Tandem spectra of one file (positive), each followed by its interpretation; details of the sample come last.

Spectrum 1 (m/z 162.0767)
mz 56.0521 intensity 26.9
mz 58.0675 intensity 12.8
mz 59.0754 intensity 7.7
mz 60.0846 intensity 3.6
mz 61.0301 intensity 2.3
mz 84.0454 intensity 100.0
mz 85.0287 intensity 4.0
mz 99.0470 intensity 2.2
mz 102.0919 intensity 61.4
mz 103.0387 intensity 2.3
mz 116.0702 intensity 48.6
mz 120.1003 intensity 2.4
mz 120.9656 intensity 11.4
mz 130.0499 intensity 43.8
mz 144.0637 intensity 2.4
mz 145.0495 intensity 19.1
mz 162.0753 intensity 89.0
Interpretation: Tentative: Glutamic acid gamma methyl ester (C6H11NO4, [M+H]+), COC(=O)CCC(N)C(=O)O, or a close isomer. Observed at 22 s.
Peak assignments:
- 84.0454 = C4H6NO+
- 85.0287 = C4H5O2+
- 103.0387 = C4H7O3+
- 116.0702 = C5H10NO2+
- 130.0499 = C5H8NO3+
- 145.0495 = C6H9O4+
- 162.0753 = precursor

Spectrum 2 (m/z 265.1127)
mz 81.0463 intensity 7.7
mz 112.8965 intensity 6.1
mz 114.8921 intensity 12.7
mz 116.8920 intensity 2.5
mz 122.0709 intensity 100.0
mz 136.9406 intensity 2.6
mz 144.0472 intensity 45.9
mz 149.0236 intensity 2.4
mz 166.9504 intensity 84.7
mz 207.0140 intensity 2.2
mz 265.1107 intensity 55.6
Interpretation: Ion formula C12H17N4OS+; adduct and structure open. Observed at 23 s.
Peak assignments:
- 122.0709 = C6H8N3+
- 144.0472 = C6H10NOS+
- 265.1107 = precursor

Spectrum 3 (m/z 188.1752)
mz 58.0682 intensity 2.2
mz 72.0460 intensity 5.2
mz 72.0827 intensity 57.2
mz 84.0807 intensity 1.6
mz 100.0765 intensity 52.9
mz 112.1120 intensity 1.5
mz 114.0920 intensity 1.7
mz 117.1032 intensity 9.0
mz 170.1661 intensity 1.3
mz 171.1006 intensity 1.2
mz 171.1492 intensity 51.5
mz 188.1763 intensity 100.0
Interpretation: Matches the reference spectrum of N1-Acetylspermidine. Formula C9H21N3O, ion [M+H]+, structure CC(=O)NCCCNCCCCN. Observed at 28 s.
Peak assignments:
- 84.0807 = C5H10N+
- 100.0765 = C5H10NO+ from *CCCNC(C)=O
- 112.1120 = C7H14N+
- 114.0920 = C6H12NO+
- 117.1032 = C5H13N2O+ from *NCCCNC(C)=O
- 170.1661 = C9H20N3+
- 171.1492 = C9H19N2O+
- 188.1763 = precursor

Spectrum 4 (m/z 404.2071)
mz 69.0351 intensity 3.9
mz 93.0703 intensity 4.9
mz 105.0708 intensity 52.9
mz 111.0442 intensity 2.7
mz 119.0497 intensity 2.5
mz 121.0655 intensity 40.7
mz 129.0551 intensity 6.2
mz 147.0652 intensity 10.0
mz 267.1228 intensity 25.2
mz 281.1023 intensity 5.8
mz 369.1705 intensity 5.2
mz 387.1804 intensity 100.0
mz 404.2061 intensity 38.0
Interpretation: Likely formula C22H26O6 ([M+NH4]+, ion C22H30NO6+). Observed at 31 s.
Ranked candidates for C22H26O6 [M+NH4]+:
- Cc1ccc(C2OC3COC(c4ccc(C)cc4)OC3C(C(O)CO)O2)cc1 (0.47)
- Cc1cccc(C2OC3COC(c4cccc(C)c4)OC3C(C(O)CO)O2)c1 (0.06)
- Cc1ccccc1C1OC2COC(c3ccccc3C)OC2C(C(O)CO)O1 (0.05)
- Cc1ccc(C2OCC(C3OC(c4ccc(C)cc4)OC3C(O)CO)O2)cc1 (0.04)
- not listed (0.38)
Peak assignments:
- 93.0703 = C7H9+
- 105.0708 = C8H9+
- 121.0655 = C8H9O+
- 129.0551 = C6H9O3+
- 147.0652 = C6H11O4+
- 267.1228 = C14H19O5+
- 281.1023 = C14H17O6+
- 369.1705 = C22H25O5+
- 387.1804 = C22H27O6+
- 404.2061 = precursor

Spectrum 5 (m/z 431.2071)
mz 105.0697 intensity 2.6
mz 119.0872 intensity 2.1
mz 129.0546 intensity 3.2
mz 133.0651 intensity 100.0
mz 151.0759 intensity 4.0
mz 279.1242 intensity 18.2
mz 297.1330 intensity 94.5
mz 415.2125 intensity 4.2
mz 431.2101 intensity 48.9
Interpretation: Likely formula C24H30O7 ([M+H]+, ion C24H31O7+). Observed at 33 s.
Peak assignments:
- 133.0651 = C9H9O+
- 151.0759 = C9H11O2+
- 279.1242 = C15H19O5+
- 297.1330 = C15H21O6+
- 431.2101 = precursor

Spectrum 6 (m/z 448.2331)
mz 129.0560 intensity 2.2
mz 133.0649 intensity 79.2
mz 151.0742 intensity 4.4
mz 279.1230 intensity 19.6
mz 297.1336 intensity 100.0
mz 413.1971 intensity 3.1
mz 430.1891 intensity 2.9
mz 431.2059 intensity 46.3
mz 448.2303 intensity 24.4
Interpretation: Likely formula C24H30O7 ([M+NH4]+, ion C24H34NO7+). Observed at 34 s.
Peak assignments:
- 133.0649 = C9H9O+
- 151.0742 = C9H11O2+
- 279.1230 = C15H19O5+
- 297.1336 = C15H21O6+
- 431.2059 = C24H31O7+
- 448.2303 = precursor

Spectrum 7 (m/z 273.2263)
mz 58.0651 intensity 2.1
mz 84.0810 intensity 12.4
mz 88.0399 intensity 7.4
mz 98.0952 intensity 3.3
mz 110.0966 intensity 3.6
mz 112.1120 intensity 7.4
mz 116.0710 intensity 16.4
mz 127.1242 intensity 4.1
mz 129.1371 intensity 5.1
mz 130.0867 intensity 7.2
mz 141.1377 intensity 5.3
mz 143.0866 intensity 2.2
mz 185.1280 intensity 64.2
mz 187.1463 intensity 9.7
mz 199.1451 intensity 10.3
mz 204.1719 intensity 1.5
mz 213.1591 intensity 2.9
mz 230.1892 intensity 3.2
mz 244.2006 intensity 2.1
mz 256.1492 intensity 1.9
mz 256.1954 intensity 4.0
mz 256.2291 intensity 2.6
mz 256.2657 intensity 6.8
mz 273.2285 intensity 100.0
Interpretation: Ion formula C13H29N4O2+; adduct and structure open. Observed at 45 s.
Peak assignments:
- 84.0810 = C5H10N+
- 88.0399 = C3H6NO2+
- 110.0966 = C7H12N+
- 112.1120 = C7H14N+
- 116.0710 = C5H10NO2+
- 130.0867 = C6H12NO2+
- 141.1377 = C8H17N2+
- 185.1280 = C9H17N2O2+
- 199.1451 = C10H19N2O2+
- 213.1591 = C11H21N2O2+
- 273.2285 = precursor

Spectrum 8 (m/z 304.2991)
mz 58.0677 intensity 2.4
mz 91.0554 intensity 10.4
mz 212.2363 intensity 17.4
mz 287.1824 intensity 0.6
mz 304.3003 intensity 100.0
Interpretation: Ion formula C21H38N+; adduct and structure open. Class: Benzene and substituted derivatives. Observed at 45 s.
Peak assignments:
- 91.0554 = C7H7+
- 212.2363 = C14H30N+
- 304.3003 = precursor

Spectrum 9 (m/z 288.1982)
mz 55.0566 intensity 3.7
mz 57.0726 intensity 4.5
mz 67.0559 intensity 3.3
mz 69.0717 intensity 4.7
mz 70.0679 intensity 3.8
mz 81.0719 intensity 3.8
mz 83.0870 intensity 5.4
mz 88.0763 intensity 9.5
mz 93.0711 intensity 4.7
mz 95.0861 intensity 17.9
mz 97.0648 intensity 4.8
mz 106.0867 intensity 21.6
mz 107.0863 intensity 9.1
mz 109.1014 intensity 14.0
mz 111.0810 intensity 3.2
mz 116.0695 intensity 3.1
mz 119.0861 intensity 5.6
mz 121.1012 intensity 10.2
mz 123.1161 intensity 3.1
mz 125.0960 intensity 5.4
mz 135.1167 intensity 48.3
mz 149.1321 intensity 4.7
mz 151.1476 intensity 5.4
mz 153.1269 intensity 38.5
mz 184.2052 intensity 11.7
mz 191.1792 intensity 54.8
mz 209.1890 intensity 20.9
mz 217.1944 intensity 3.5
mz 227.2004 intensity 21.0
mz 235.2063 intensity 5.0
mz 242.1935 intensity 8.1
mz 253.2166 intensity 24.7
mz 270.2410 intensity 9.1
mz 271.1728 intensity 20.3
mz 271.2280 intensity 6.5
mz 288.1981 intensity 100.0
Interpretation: Likely formula C15H29NO2S ([M+H]+, ion C15H30NO2S+). Observed at 53 s.
Ranked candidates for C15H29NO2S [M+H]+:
- 2-undecyl-1,3-thiazolidine-4-carboxylic Acid, CCCCCCCCCCCC1NC(C(=O)O)CS1 (0.50)
- not listed (0.50)
Peak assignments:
- 88.0763 = C4H10NO+
- 95.0861 = C7H11+
- 97.0648 = C6H9O+
- 106.0867 = C4H12NO2+
- 107.0863 = C8H11+
- 109.1014 = C8H13+
- 111.0810 = C7H11O+
- 116.0695 = C5H10NO2+
- 119.0861 = C9H11+
- 121.1012 = C9H13+
- 123.1161 = C9H15+
- 125.0960 = C8H13O+
- 135.1167 = C10H15+
- 149.1321 = C11H17+
- 151.1476 = C11H19+
- 153.1269 = C10H17O+
- 184.2052 = C12H26N+
- 191.1792 = C14H23+
- 209.1890 = C14H25O+
- 227.2004 = C14H27O2+
- 242.1935 = C14H28NS+
- 271.1728 = C15H27O2S+
- 288.1981 = precursor

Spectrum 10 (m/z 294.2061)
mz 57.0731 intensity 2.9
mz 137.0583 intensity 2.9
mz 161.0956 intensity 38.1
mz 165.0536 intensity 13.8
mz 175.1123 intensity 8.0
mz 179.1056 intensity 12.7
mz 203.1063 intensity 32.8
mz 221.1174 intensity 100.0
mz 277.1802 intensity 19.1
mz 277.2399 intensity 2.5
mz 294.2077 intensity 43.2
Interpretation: Ion formula C17H28NO3+; adduct and structure open. Class: Benzene and substituted derivatives. Observed at 55 s.
Peak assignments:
- 161.0956 = C11H13O+
- 165.0536 = C9H9O3+
- 175.1123 = C12H15O+
- 179.1056 = C11H15O2+
- 221.1174 = C13H17O3+
- 277.1802 = C17H25O3+
- 294.2077 = precursor

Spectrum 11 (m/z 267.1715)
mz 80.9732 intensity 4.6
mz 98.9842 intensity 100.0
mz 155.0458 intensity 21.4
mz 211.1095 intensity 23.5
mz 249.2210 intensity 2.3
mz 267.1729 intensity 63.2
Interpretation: C12H27O4P, seen as [M+H]+; assigned to Tributyl phosphate, CCCCOP(=O)(OCCCC)OCCCC. Observed at 66 s.
Ranked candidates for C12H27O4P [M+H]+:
- Tributyl phosphate, CCCCOP(=O)(OCCCC)OCCCC (0.92)
- not listed (0.08)
Peak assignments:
- 80.9732 = H2O3P+
- 98.9842 = H4O4P+
- 155.0458 = C4H12O4P+
- 211.1095 = C8H20O4P+ from *OP(=O)(OCCCC)OCCCC
- 267.1729 = precursor

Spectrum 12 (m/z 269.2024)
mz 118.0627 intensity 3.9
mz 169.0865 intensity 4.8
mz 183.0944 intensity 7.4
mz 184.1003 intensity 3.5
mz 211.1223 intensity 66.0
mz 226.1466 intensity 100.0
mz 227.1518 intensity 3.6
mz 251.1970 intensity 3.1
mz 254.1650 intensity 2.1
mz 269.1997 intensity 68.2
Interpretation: Likely formula C18H24N2 ([M+H]+, ion C18H25N2+). Observed at 66 s.
Ranked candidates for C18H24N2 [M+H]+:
- 4-N-phenyl-1-N,4-N-di(propan-2-yl)benzene-1,4-diamine, CC(C)Nc1ccc(N(c2ccccc2)C(C)C)cc1 (0.22)
- N-propan-2-yl-4-[4-(propan-2-ylamino)phenyl]aniline, CC(C)Nc1ccc(-c2ccc(NC(C)C)cc2)cc1 (0.03)
- not listed (0.75)
Peak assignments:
- 211.1223 = C14H15N2+
- 226.1466 = C15H18N2+•
- 269.1997 = precursor

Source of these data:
Source: Homo sapiens
This injection: time: 24 h; strain: HuH-7 Lok; treatment: oleic acid 200 uM; method: positive mode QTOF lipidomics; material: cultured hepatoma cells; medium: delipidated serum DMEM; genotype: PPP1R3B knockdown (shRNA 2640)
Dataset: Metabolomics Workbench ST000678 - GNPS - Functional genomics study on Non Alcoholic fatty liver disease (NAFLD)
